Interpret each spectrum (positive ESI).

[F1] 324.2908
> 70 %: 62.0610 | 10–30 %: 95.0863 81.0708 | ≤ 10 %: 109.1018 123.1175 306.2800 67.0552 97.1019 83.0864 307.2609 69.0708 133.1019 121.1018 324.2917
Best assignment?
Lipid NAE 18:2 (C20H37NO2, [M+H]+); chains and positions are not fixed. Estimated probability 0.97. Retention time: 4.9 min.
Fragment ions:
  324.2917 C20H38NO2+ (precursor)
  306.2800 C20H36NO+ (loss of H2O)
  123.1175 C9H15+
  109.1018 C8H13+
  97.1019 C7H13+
  95.0863 C7H11+
  81.0708 C6H9+
  67.0552 C5H7+
  62.0610 C2H8NO+

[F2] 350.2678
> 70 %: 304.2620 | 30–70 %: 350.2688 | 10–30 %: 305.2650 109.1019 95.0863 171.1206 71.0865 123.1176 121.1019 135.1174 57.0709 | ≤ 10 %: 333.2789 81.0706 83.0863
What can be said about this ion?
Composition C19H37NNaO3+; not identified further. Another ion of the same compound would help confirm this. Estimated probability 0.90. Retention time: 5.0 min.
Fragment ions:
  350.2688 C19H37NNaO3+ (precursor)
  304.2620 C18H35NNaO+ (loss of CH2O2)
  135.1174 C10H15+
  123.1176 C9H15+
  121.1019 C9H13+
  109.1019 C8H13+
  95.0863 C7H11+
  83.0863 C6H11+
  81.0706 C6H9+
  71.0865 C5H11+
  57.0709 C4H9+

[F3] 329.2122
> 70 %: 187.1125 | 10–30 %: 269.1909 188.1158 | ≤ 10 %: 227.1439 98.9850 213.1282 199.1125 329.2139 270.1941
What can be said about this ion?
Composition C21H29O3+; not identified further. Estimated probability 1.00. Retention time: 4.9 min.
Fragment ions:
  329.2139 C21H29O3+ (precursor)
  269.1909 C19H25O+ (loss of C2H4O2)
  227.1439 C16H19O+
  213.1282 C15H17O+
  199.1125 C14H15O+
  187.1125 C13H15O+

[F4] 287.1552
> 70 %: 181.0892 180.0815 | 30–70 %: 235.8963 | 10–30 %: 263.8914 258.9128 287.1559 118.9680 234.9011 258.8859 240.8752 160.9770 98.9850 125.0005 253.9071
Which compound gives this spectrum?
Likely formula C20H18N2 ([M+H]+, ion C20H19N2+). Estimated probability 0.94. Retention time: 4.8 min.
Fragment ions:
  287.1559 C20H19N2+ (precursor)
  181.0892 C13H11N+•
  180.0815 C13H10N+

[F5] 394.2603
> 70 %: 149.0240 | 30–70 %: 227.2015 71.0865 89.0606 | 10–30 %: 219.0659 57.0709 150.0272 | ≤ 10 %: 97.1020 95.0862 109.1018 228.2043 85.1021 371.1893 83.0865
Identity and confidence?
Likely formula C22H32O5 ([M+NH4]+, ion C22H36NO5+). Estimated probability 0.92. Retention time: 4.9 min.
Fragment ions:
  227.2015 C14H27O2+
  149.0240 C8H5O3+
  109.1018 C8H13+
  97.1020 C7H13+
  95.0862 C7H11+
  85.1021 C6H13+
  83.0865 C6H11+
  71.0865 C5H11+
  57.0709 C4H9+

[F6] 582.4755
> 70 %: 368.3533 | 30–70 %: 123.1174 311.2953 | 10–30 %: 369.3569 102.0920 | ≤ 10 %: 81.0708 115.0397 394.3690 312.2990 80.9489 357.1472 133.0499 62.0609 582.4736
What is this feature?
Composition C34H64NO6+; not identified further. Estimated probability 0.93. Retention time: 5.1 min.
Fragment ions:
  582.4736 C34H64NO6+ (precursor)
  394.3690 C25H48NO2+
  368.3533 C23H46NO2+
  311.2953 C20H39O2+
  123.1174 C9H15+
  115.0397 C5H7O3+
  102.0920 C5H12NO+
  81.0708 C6H9+

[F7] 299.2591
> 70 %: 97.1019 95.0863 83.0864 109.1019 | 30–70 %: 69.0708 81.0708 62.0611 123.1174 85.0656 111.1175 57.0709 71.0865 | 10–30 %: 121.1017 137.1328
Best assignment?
Composition C18H35O3+; not identified further. Estimated probability 1.00. Retention time: 4.8 min.
Fragment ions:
  137.1328 C10H17+
  123.1174 C9H15+
  121.1017 C9H13+
  111.1175 C8H15+
  109.1019 C8H13+
  97.1019 C7H13+
  95.0863 C7H11+
  85.0656 C5H9O+
  83.0864 C6H11+
  81.0708 C6H9+
  71.0865 C5H11+
  69.0708 C5H9+
  57.0709 C4H9+

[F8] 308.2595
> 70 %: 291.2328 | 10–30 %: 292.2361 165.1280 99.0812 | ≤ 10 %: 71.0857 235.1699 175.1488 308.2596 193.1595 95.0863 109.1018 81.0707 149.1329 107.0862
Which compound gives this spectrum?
Composition C19H34NO2+; not identified further. Estimated probability 0.97. Retention time: 5.0 min.
Fragment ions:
  308.2596 C19H34NO2+ (precursor)
  291.2328 C19H31O2+ (loss of NH3)
  235.1699 C15H23O2+ (loss of C4H11N)
  193.1595 C13H21O+
  175.1488 C13H19+
  165.1280 C11H17O+
  149.1329 C11H17+
  109.1018 C8H13+
  99.0812 C6H11O+
  95.0863 C7H11+
  81.0707 C6H9+
  71.0857 C5H11+

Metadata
Species: Mus musculus
Mass spectrometer: Q Exactive Plus
Dose: 0
Material: cells
Strain: Neuro-2a
Treatment: untreated control
Dataset: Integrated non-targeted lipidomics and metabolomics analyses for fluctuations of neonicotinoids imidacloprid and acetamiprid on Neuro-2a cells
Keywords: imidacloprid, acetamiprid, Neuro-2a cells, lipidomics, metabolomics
